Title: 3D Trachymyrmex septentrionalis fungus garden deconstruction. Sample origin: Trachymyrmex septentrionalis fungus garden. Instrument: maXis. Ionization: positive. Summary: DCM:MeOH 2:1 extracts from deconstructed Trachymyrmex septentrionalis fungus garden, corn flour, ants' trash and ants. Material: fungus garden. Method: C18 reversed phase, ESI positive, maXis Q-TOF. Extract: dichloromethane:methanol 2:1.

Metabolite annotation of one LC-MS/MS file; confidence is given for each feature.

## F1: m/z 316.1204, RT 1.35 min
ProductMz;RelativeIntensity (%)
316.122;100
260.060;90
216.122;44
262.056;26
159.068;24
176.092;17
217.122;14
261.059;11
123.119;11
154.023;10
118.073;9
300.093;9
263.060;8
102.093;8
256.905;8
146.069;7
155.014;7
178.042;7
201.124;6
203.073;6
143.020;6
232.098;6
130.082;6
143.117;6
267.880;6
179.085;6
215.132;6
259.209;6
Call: Bumetrizole, Cc1cc(-n2nc3ccc(Cl)cc3n2)c(O)c(C(C)(C)C)c1; C17H18ClN3O, [M+H]+. No standard was run. Class: Azoles. Estimated probability 1.00.
Chance of each structure for C17H18ClN3O [M+H]+: 100% Bumetrizole, Cc1cc(-n2nc3ccc(Cl)cc3n2)c(O)c(C(C)(C)C)c1; 0% other
Peaks: 102.093: C5H12NO+; 159.068: C7H12ClN2+; 178.042: C10H9ClN+; 179.085: C14H11+; 217.122: C12H15N3O+•; 260.060: C13H11ClN3O+ (C4H8 lost); 316.122: C17H19ClN3O+ (precursor)

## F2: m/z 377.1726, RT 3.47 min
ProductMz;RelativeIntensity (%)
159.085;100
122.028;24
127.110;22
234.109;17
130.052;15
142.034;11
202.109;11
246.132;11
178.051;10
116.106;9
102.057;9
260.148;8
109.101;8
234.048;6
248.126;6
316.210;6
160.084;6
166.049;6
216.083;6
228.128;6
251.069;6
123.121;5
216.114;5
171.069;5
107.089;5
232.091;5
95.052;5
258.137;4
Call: C16H29N2O6S+; most likely C16H28N2O6S as [M+H]+. No structure assigned. Class: Carboxylic acids and derivatives. Estimated probability 0.91.
Chance of each structure for C16H28N2O6S [M+H]+: 19% CCCCCC(=O)CCSCC(NC(=O)CCC(N)C(=O)O)C(=O)O (in silico); 81% other
Peaks: 109.101: C8H13+; 122.028: C3H8NO2S+; 142.034: C2H8NO6+; 159.085: C8H15OS+; 178.051: C9H8NO3+; 202.109: C9H16NO4+; 246.132: C15H20NS+; 251.069: C8H15N2O5S+

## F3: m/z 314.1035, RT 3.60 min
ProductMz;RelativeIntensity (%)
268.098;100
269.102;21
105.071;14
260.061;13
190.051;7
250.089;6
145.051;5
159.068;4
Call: C17H16NO5+; most likely C17H15NO5 as [M+H]+. No structure assigned. Class: Carboxylic acids and derivatives. Estimated probability 0.94.
Chance of each structure for C17H15NO5 [M+H]+: 19% O=C(O)C(Cc1ccccc1)N1Cc2c(O)cc(O)cc2C1=O (in silico); 81% other
Peaks: 145.051: C6H9O4+; 190.051: C10H8NO3+; 250.089: C16H12NO2+ (CH2O2 + H2O lost); 268.098: C16H14NO3+ (CH2O2 lost)

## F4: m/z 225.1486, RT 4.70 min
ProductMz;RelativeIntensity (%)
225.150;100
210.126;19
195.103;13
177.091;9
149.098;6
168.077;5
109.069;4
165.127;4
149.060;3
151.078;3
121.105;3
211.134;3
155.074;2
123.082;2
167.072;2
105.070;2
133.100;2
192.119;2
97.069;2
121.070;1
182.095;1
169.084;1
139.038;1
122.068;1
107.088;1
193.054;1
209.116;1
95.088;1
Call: C13H21O3+; most likely C13H20O3 as [M+H]+. No structure assigned. Estimated probability 0.94.
Peaks: 105.070: C8H9+; 123.082: C8H11O+; 165.127: C11H17O+ (C2H4O2 lost); 167.072: C9H11O3+ (C4H10 lost); 177.091: C11H13O2+ (C2H8O lost); 195.103: C11H15O3+ (C2H6 lost); 210.126: C12H18O3+•; 211.134: C12H19O3+ (CH2 lost); 225.150: C13H21O3+ (precursor)

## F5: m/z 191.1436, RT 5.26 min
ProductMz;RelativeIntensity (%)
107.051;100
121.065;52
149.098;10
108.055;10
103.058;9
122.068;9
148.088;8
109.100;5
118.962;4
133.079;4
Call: Composition C13H19O+; not identified further. Estimated probability 1.00.
Peaks: 107.051: C7H7O+ (C6H12 lost); 121.065: C8H9O+ (C5H10 lost); 149.098: C10H13O+ (C3H6 lost)

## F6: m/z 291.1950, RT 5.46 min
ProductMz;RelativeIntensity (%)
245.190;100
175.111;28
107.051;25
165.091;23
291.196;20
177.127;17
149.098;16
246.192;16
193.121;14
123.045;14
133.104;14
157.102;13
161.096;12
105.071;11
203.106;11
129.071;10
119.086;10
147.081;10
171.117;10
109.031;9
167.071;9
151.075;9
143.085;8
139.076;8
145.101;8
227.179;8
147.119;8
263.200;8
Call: Composition C18H27O3+; not identified further. Estimated probability 0.99.
Peaks: 105.071: C8H9+; 119.086: C9H11+; 123.045: C7H7O2+; 129.071: C10H9+; 139.076: C8H11O2+; 143.085: C11H11+; 145.101: C11H13+; 147.081: C10H11O+; 149.098: C10H13O+; 151.075: C9H11O2+; 157.102: C12H13+; 161.096: C11H13O+; 165.091: C10H13O2+; 167.071: C9H11O3+; 171.117: C13H15+; 227.179: C17H23+ (CH2O2 + H2O lost); 245.190: C17H25O+ (CH2O2 lost); 263.200: C17H27O2+ (CO lost); 291.196: C18H27O3+ (precursor)

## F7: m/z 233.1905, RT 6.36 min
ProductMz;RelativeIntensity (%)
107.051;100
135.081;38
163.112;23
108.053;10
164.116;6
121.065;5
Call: Composition C16H25O+; not identified further. Estimated probability 1.00.
Peaks: 107.051: C7H7O+; 121.065: C8H9O+; 135.081: C9H11O+ (C7H14 lost); 163.112: C11H15O+ (C5H10 lost)

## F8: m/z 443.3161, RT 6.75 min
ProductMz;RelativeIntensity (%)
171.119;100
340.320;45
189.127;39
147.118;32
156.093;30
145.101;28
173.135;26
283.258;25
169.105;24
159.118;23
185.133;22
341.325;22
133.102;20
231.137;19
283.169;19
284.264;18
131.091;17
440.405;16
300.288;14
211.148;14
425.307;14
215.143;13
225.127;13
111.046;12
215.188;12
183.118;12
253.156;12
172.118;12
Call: Composition C28H43O4+; not identified further. Estimated probability 0.96.
Peaks: 133.102: C10H13+; 145.101: C11H13+; 147.118: C11H15+; 156.093: C12H12+•; 159.118: C12H15+; 171.119: C13H15+; 183.118: C14H15+; 185.133: C14H17+; 211.148: C16H19+; 215.143: C15H19O+; 225.127: C16H17O+; 231.137: C15H19O2+; 283.169: C19H23O2+; 425.307: C28H41O3+ (H2O lost)

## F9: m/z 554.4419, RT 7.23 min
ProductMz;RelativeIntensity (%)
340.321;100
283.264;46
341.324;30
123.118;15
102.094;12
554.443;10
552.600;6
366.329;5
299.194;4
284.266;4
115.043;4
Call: Composition C32H60NO6+; not identified further. Class: Fatty Acyls. Estimated probability 0.96.
Peaks: 123.118: C9H15+; 283.264: C18H35O2+; 340.321: C21H42NO2+; 554.443: C32H60NO6+ (precursor)

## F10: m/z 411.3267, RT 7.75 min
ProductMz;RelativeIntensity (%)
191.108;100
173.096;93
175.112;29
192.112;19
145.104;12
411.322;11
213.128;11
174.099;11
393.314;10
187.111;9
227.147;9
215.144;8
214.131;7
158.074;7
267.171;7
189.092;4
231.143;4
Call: C28H43O2+; most likely C28H42O2 as [M+H]+. No structure assigned. Class: Steroids and steroid derivatives. Estimated probability 0.95.
Chance of each structure: 18% C=C(CCC(C)C1CCC2C3=C(CCC21C)C1(C)CCC(O)CC1=CC3=O)C(C)C as [M+H]+ (in silico); 13% Ergosterol peroxide, CC(C)C(C)C=CC(C)C1CCC2C1(C)CCC1C23C=CC2(CC(O)CCC12C)OO3 as [M+H-H2O]+; 69% other
Peaks: 173.096: C12H13O+; 175.112: C12H15O+; 189.092: C12H13O2+; 191.108: C12H15O2+; 213.128: C15H17O+; 215.144: C15H19O+; 393.314: C28H41O+ (H2O lost)

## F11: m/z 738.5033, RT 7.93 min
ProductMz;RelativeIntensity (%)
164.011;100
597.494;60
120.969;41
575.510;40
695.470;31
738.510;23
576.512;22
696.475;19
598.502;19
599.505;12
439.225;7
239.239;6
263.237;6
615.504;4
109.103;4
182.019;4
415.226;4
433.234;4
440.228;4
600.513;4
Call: C39H74NNaO8P+; most likely C39H74NO8P as [M+Na]+. No structure assigned. Estimated probability 0.97.
Peaks: 120.969: C2H2O4P+; 182.019: C2H10NNaO5P+; 239.239: C16H31O+; 439.225: C21H37NaO6P+; 599.505: C37H68NaO4+; 738.510: C39H74NNaO8P+ (precursor)

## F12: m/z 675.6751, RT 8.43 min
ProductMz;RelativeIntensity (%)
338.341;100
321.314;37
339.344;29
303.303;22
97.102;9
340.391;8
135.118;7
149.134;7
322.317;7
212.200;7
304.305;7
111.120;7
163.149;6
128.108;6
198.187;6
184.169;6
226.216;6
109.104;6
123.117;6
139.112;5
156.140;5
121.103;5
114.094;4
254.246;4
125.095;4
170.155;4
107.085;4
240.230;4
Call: Composition C44H87N2O2+; not identified further. Estimated probability 0.99.
Peaks: 97.102: C7H13+; 107.085: C8H11+; 121.103: C9H13+; 123.117: C9H15+; 128.108: C7H14NO+; 135.118: C10H15+; 139.112: C9H15O+; 156.140: C9H18NO+; 163.149: C12H19+; 170.155: C10H20NO+; 184.169: C11H22NO+; 303.303: C17H39N2O2+; 321.314: C22H41O+; 338.341: C22H44NO+

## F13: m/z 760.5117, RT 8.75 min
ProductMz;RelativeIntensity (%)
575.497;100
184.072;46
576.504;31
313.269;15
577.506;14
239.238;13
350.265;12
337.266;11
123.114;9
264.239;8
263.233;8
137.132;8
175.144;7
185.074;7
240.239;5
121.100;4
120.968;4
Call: C40H75NO10P+; most likely C40H74NO10P as [M+H]+. No structure assigned. Class: Glycerophospholipids. Estimated probability 0.94.
Peaks: 120.968: C2H2O4P+; 239.238: C16H31O+; 576.504: C36H66NO4+

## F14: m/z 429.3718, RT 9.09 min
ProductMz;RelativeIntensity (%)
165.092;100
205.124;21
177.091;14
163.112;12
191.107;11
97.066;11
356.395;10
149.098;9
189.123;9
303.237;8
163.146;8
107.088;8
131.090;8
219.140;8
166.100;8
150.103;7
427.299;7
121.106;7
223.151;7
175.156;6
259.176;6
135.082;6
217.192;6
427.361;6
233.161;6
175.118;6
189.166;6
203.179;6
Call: Composition C29H49O2+; not identified further. Estimated probability 0.98.
Peaks: 97.066: C6H9O+; 163.112: C11H15O+; 165.092: C10H13O2+; 177.091: C11H13O2+; 191.107: C12H15O2+; 203.179: C15H23+; 205.124: C13H17O2+; 219.140: C14H19O2+

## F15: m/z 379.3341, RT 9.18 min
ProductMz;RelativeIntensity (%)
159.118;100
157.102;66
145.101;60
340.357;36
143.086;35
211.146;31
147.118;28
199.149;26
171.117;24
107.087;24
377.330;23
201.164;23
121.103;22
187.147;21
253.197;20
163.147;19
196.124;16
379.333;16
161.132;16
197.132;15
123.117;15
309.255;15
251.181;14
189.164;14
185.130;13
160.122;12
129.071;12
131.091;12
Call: Composition C28H43+; not identified further. Class: Steroids and steroid derivatives. Estimated probability 0.96.
Peaks: 107.087: C8H11+; 123.117: C9H15+; 129.071: C10H9+; 143.086: C11H11+; 145.101: C11H13+; 157.102: C12H13+; 159.118: C12H15+; 171.117: C13H15+; 189.164: C14H21+; 196.124: C15H16+•; 199.149: C15H19+; 201.164: C15H21+; 251.181: C19H23+; 253.197: C19H25+

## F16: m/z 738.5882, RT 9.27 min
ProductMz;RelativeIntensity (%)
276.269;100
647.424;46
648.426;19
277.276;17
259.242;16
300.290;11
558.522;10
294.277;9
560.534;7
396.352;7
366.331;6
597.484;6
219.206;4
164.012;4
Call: C43H80NO8+; most likely C43H79NO8 as [M+H]+. No structure assigned. Class: Sphingolipids. Estimated probability 0.94.
Peaks: 259.242: C19H31+; 276.269: C19H34N+; 300.290: C18H38NO2+

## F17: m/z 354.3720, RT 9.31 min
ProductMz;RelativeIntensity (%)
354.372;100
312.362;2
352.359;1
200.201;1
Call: C23H48NO+; most likely C23H47NO as [M+H]+. No structure assigned. Estimated probability 0.97.
Chance of each structure for C23H47NO [M+H]+: 5% N-undecyldodecanamide, CCCCCCCCCCCNC(=O)CCCCCCCCCCC; 5% CCCCCCCCCCCCCCCCCCCCCNC(C)=O (in silico); 3% N-icosyl-N-methylacetamide, CCCCCCCCCCCCCCCCCCCCN(C)C(C)=O; 87% other
Peaks: 200.201: C12H26NO+; 312.362: C21H46N+ (C2H2O lost); 354.372: C23H48NO+ (precursor)

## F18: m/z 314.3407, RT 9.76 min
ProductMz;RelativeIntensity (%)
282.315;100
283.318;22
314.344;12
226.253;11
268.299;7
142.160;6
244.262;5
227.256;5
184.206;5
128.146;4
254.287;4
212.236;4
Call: C20H44NO+; most likely C20H43NO as [M+H]+. No structure assigned. Estimated probability 0.92.
Peaks: 142.160: C9H20N+; 184.206: C12H26N+; 226.253: C15H32N+ (C5H12O lost); 254.287: C17H36N+ (C3H8O lost); 268.299: C18H38N+ (C2H6O lost); 282.315: C19H40N+ (CH4O lost); 314.344: C20H44NO+ (precursor)
